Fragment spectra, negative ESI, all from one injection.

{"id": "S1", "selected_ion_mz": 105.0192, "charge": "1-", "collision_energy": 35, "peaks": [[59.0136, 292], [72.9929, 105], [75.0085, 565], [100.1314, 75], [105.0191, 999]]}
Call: The ion is C3H5O4-. Likely class: Organooxygen compounds. Confidence 0.99. tR 0.1 min.

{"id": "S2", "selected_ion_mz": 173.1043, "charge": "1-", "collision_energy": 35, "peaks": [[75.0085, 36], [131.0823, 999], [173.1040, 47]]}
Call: [M-H]- of C6H14N4O2: Arginine, NC(N)=NCCCC(N)C(=O)O. Likely class: Carboxylic acids and derivatives. Confidence 0.92. tR 0.7 min.
Chance of each structure for C6H14N4O2 [M-H]-: Arginine, NC(N)=NCCCC(N)C(=O)O, p=92%; other, p=8%

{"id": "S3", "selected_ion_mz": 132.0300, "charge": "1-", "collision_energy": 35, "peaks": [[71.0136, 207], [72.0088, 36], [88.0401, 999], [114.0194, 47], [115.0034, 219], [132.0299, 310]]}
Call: The ion is C4H6NO4-. Likely class: Carboxylic acids and derivatives. Confidence 1.00. tR 0.7 min.

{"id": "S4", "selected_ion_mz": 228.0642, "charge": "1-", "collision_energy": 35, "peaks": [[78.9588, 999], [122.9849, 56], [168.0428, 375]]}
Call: Peaks explained: 168.0428 C4H11NO4P-, 78.9588 O3P-. The ion is C6H15NO6P-. Confidence 1.00. tR 0.7 min.

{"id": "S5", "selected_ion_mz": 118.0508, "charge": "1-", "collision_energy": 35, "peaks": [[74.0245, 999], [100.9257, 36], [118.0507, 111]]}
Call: [M-H]- of C4H9NO3: threonine, CC(O)C(N)C(=O)O. Likely class: Carboxylic acids and derivatives. Confidence 0.90. tR 0.7 min.
Chance of each structure for C4H9NO3 [M-H]-: threonine, CC(O)C(N)C(=O)O, p=90%; other, p=10%

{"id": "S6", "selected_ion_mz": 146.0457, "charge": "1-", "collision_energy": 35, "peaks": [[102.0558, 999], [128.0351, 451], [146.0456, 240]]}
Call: Fragments: 128.0351 C5H6NO3-, 102.0558 C4H8NO2-. The ion is C5H8NO4-. Likely class: Carboxylic acids and derivatives. Confidence 1.00. tR 0.7 min.

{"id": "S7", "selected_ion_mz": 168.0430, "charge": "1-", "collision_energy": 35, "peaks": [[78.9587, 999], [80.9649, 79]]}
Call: C4H11NO4P-; most likely C4H12NO4P as [M-H]-. No structure assigned. Confidence 0.93. tR 0.7 min.
Chance of each structure for C4H12NO4P [M-H]-: Demanyl phosphate, CN(C)CCOP(=O)(O)O, p=16%; other, p=84%

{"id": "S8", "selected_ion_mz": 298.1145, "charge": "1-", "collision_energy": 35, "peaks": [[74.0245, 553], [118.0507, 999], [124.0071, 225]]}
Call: The ion is C10H20NO9-. Confidence 0.99. tR 0.7 min.

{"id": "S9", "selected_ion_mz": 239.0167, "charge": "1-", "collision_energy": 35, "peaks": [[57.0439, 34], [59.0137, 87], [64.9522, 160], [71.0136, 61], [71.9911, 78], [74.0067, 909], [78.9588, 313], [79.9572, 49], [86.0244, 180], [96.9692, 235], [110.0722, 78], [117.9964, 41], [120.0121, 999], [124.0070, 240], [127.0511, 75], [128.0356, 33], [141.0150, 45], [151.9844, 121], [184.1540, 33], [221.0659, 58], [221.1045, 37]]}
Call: [M-H]- of C6H12N2O4S2: Cystine, NC(CSSCC(N)C(=O)O)C(=O)O. Likely class: Carboxylic acids and derivatives. Confidence 0.92. tR 0.7 min.
Chance of each structure for C6H12N2O4S2 [M-H]-: Cystine, NC(CSSCC(N)C(=O)O)C(=O)O, p=92%; other, p=8%

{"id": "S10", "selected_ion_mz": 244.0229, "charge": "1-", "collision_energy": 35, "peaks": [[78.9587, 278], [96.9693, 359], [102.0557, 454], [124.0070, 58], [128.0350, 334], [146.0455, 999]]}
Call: Tentative composition C5H11NO8P-. Likely class: Carboxylic acids and derivatives. Confidence 0.72. tR 0.7 min.

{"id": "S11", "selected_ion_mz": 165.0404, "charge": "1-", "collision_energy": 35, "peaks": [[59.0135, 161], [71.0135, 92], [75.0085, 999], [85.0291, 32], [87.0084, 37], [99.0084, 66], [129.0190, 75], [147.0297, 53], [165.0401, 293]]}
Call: The ion is C5H9O6-. Likely class: Organooxygen compounds. Confidence 1.00. tR 0.8 min.

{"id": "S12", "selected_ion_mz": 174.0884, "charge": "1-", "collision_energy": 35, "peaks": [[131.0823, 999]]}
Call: C6H12N3O3-; most likely C6H13N3O3 as [M-H]-. No structure assigned. Likely class: Carboxylic acids and derivatives. Confidence 0.99. tR 0.8 min.
Chance of each structure for C6H13N3O3 [M-H]-: Citrulline, NC(=O)NCCCC(N)C(=O)O, p=33%; other, p=67%

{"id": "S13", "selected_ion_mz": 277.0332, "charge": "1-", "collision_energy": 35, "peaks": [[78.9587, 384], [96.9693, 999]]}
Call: Assigned ions: 96.9693 H2O4P-, 78.9587 O3P-. The ion is C6H14O10P-. Likely class: Organic phosphoric acids and derivatives. Confidence 0.98. tR 0.8 min.

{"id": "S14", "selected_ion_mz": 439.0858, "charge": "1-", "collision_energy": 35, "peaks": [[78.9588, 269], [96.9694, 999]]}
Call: C12H24O15P-; most likely C12H25O15P as [M-H]-. No structure assigned. Confidence 0.98. tR 0.8 min.
Chance of each structure for C12H25O15P [M-H]-: O=P(O)(O)OC(O)C(O)C(O)C(O)C(O)COC1OC(CO)C(O)C(O)C1O (in silico), p=7%; O=P(O)(O)OCC(O)C(O)C(O)C(O)C(O)OCC1OC(O)C(O)C(O)C1O (in silico), p=3%; other, p=90%

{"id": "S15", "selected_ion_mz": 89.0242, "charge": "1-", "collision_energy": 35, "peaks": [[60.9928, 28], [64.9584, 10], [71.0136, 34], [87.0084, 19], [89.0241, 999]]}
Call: The ion is C3H5O3-. May be an in-source fragment. Confidence 0.99. tR 0.8 min.

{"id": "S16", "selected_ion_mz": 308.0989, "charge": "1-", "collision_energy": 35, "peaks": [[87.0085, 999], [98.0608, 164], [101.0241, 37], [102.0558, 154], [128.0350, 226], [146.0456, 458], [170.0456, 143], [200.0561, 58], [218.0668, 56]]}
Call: Assigned ions: 170.0456 C7H8NO4-, 146.0456 C5H8NO4-, 128.0350 C5H6NO3-, 102.0558 C4H8NO2-, 98.0608 C5H8NO-, 87.0085 C3H3O3-. C11H18NO9-; most likely C11H19NO9 as [M-H]-. No structure assigned. Likely class: Organooxygen compounds. Confidence 0.99. tR 0.8 min.
Chance of each structure for C11H19NO9 [M-H]-: N-acetylneuraminate, CC(=O)NC1C(O)CC(O)(C(=O)O)OC1C(O)C(O)CO, p=30%; Aceneuramic acid, CC(=O)NC(C(O)CC(=O)C(=O)O)C(O)C(O)C(O)CO, p=15%; 3-acetyl-5-amino-4,6,7,8,9-pentahydroxy-2-oxononanoic acid, CC(=O)C(C(=O)C(=O)O)C(O)C(N)C(O)C(O)C(O)CO, p=9%; NC(CCC(=O)O)C(=O)OC(C=O)C(O)C(O)C(O)CO, p=6%; other, p=40%

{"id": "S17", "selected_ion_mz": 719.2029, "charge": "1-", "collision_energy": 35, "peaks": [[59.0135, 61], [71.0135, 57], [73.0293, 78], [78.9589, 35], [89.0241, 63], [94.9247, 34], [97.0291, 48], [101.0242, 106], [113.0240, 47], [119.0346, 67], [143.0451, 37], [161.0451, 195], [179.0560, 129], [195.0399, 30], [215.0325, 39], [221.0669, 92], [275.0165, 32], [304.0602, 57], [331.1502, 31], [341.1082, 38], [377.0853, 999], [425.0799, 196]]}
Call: Fragments: 179.0560 C6H11O6-, 161.0451 C6H9O5-, 101.0242 C4H5O3-, 73.0293 C3H5O2-. Formula only (level 4): C24H41N4O19P, [M-H]-. tR 0.8 min.

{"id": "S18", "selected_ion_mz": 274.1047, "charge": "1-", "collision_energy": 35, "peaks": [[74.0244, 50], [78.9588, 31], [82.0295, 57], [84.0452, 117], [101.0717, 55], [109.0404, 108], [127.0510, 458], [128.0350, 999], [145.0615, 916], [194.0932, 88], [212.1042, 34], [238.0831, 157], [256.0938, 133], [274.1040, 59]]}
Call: The ion is C10H16N3O6-. Likely class: Carboxylic acids and derivatives. Confidence 1.00. tR 0.9 min.

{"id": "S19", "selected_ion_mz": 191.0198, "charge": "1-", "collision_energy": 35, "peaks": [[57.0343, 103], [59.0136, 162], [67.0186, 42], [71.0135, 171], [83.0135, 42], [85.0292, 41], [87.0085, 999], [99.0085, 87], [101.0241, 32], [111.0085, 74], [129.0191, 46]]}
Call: Peaks explained: 87.0085 C3H3O3-, 71.0135 C3H3O2-, 59.0136 C2H3O2-. C6H7O7-; most likely C6H8O7 as [M-H]-. No structure assigned. Confidence 0.99. tR 0.9 min.
Chance of each structure for C6H8O7 [M-H]-: O=C(O)C(=O)C(=O)C(O)C(O)CO, p=38%; other, p=62%

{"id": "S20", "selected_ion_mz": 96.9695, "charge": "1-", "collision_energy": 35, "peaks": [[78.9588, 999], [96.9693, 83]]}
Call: The ion is H2O4P-. May be an in-source fragment. Confidence 0.97. tR 0.9 min.

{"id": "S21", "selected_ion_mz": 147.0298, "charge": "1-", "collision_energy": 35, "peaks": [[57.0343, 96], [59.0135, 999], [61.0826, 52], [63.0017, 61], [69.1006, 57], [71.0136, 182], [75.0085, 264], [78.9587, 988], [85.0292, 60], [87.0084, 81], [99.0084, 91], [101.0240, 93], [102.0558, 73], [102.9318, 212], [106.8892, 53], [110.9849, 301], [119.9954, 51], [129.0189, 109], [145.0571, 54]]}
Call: The ion is C5H7O5-. Confidence 1.00. tR 0.9 min.

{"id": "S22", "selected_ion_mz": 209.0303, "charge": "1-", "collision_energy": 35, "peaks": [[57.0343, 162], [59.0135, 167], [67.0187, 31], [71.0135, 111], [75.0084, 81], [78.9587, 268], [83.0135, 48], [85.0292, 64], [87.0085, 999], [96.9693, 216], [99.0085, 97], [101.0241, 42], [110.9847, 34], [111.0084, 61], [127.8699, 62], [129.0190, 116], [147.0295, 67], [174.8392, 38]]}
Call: The ion is C6H9O8-. Confidence 1.00. tR 0.9 min.

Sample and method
Sample origin: Homo sapiens
Acquired on: Thermo Fusion Tribrid Orbitrap
Treatment: before FMT-AID
Material: colon biopsy
Clinical group: ulcerative colitis
Sample: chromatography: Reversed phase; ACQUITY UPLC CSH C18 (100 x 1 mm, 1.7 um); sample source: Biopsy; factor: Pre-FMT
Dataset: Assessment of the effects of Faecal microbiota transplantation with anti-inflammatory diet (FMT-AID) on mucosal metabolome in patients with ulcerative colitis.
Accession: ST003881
